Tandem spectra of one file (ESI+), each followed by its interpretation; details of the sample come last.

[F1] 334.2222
Tall (over 30%): 175.0963 [C8H15O4+] 129.0908 [C7H13O2+] 83.0854 [C6H11+] 189.1120 [C9H17O4+] 111.0803 [C7H11O+] | Medium (5 to 30%): 299.1848 [C16H27O5+] 125.0960 [C8H13O+] 157.0857 [C8H13O3+] 97.1011 [C7H13+] 143.0702 [C7H11O3+] 69.0699 [C5H9+] 143.1066 [C8H15O2+] 115.0753 [C6H11O2+] 55.0545 [C4H7+]
Interpretation: C16H32NO6+; most likely C16H28O6 as [M+NH4]+. No structure assigned. Retention time: 5.0 min.

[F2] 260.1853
Tall (over 30%): 106.0498 [C3H8NO3+] | Medium (5 to 30%): 60.0446 [C2H6NO+] 88.0392 [C3H6NO2+] 71.0855 [C5H11+ (*CCCCC)] 155.1428 [C10H19O+ (*C(=O)CCCCCCCCC)] 95.0854 [C7H11+] 81.0698 [C6H9+] 57.0701 [C4H9+ (*CCCC)] 85.1011 [C6H13+ (*CCCCCC)]
Interpretation: C13H25NO4, seen as [M+H]+. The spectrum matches Ser-C10:0, C(CC)CCCCCCC(=O)NC(CO)C(=O)O (MSI level 2). Retention time: 4.9 min.

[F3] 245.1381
Tall (over 30%): 245.1378 [C12H21O5+ precursor] 125.0960 [C8H13O+] 189.1120 [C9H17O4+] 97.1011 [C7H13+] | Medium (5 to 30%): 83.0854 [C6H11+] 107.0855 [C8H11+] 86.0600 55.0545 [C4H7+] 57.0337 [C3H5O+] 67.0543 [C5H7+] 227.1270 [C12H19O4+] 171.1015 [C9H15O3+] 226.1799 81.0698 [C6H9+]
Interpretation: Ion formula C12H21O5+; adduct and structure open. Retention time: 4.9 min.

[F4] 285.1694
Tall (over 30%): 87.0440 [C4H7O2+] 115.0389 [C5H7O3+] 153.1272 [C10H17O+] 135.1167 [C10H15+] 69.0699 [C5H9+] | Medium (5 to 30%): 253.0857 95.0854 [C7H11+] 97.0647 [C6H9O+] 107.0854 [C8H11+] 81.0698 [C6H9+] 133.0494 [C5H9O4+] 93.0698 [C7H9+] 109.1011 [C8H13+] 76.0392
Interpretation: Ion formula C15H25O5+; adduct and structure open. Retention time: 4.9 min.

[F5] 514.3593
Tall (over 30%): 131.0702 [C6H11O3+] 59.0494 [C3H7O+] | Medium (5 to 30%): 103.0753 [C5H11O2+] 117.0909 [C6H13O2+] 240.2320 [C15H30NO+] 189.1123 [C9H17O4+] | Short (up to 5%): 175.1328 [C9H19O3+]
Interpretation: C24H52NO10+; most likely C24H48O10 as [M+NH4]+. No structure assigned. Retention time: 4.9 min.
Possible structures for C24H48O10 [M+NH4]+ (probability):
CC(O)COC(C)COC(C)COC(C)COC(C)COC(C)COC(C)COC(C)C(=O)O (in silico) 16%
CC(O)COC(C)COC(C)COC(C)C(=O)OC(C)COC(C)COC(C)COC(C)CO 8%
CC(O)COC(C)COC(C)COC(C)COC(C)COC(C)COC(C)COCCC(=O)O 4%
none of these 72%

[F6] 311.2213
Tall (over 30%): 293.2106 [C18H29O3+] 99.0804 [C6H11O+] 71.0855 [C5H11+] 311.2204 [C18H31O4+ precursor] 139.1116 | Medium (5 to 30%): 109.1011 [C8H13+] 95.0854 [C7H11+] 275.2000 [C18H27O2+] 151.1116 [C10H15O+] 155.1065 81.0698 [C6H9+] 67.0543 [C5H7+] 93.0698 [C7H9+] 125.0961 [C8H13O+]
Interpretation: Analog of FA 18:2;O; mass difference +13.9793, +O -H2. 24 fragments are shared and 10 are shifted. That gives C18H30O4 ([M+H]+). The formula is firmer than the structure. Retention time: 4.9 min.

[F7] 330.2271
Tall (over 30%): 198.1852 [C12H24NO+] 163.1480 [C12H19+] 181.1586 [C12H21O+] 81.0698 [C6H9+] 95.0854 [C7H11+] 312.2174 [C17H30NO4+] | Medium (5 to 30%): 277.1798 [C17H25O3+] 115.0388 [C5H7O3+] 97.1012 [C7H13+] 83.0854 [C6H11+] 107.0854 [C8H11+] 121.1011 [C9H13+] 211.0751 87.0440 [C4H7O2+]
Interpretation: Ion formula C17H32NO5+; adduct and structure open. Retention time: 5.0 min.

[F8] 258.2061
Tall (over 30%): 240.1955 [C14H26NO2+] | Medium (5 to 30%): 194.1903 [C13H24N+] 95.0854 [C7H11+] 177.1636 [C13H21+] 121.1011 [C9H13+] 241.1993 81.0698 [C6H9+] 91.0542 [C7H7+] 97.1011 [C7H13+] 83.0855 [C6H11+] | Short (up to 5%): 212.2007 [C13H26NO+] 195.1741 [C13H23O+] 92.0575 109.1011 [C8H13+]
Interpretation: C14H28NO3+; most likely C14H27NO3 as [M+H]+. No structure assigned. Retention time: 4.9 min.
Possible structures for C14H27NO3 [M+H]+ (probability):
14-amino-14-oxotetradecanoic acid, NC(=O)CCCCCCCCCCCCC(=O)O (in silico) 12%
14-amino-7-oxotetradecanoic acid, NCCCCCCCC(=O)CCCCCC(=O)O 6%
none of these 82%

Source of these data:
Source given for the study: built environment
MS platform: Q Exactive
Material: metal surface swab
Extract: 50% ethanol
Surface location: door_handle_lab
Method: C18 positive ESI Q Exactive Plus
Setting: research building
Dataset: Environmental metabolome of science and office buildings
Tags: built environment
MassIVE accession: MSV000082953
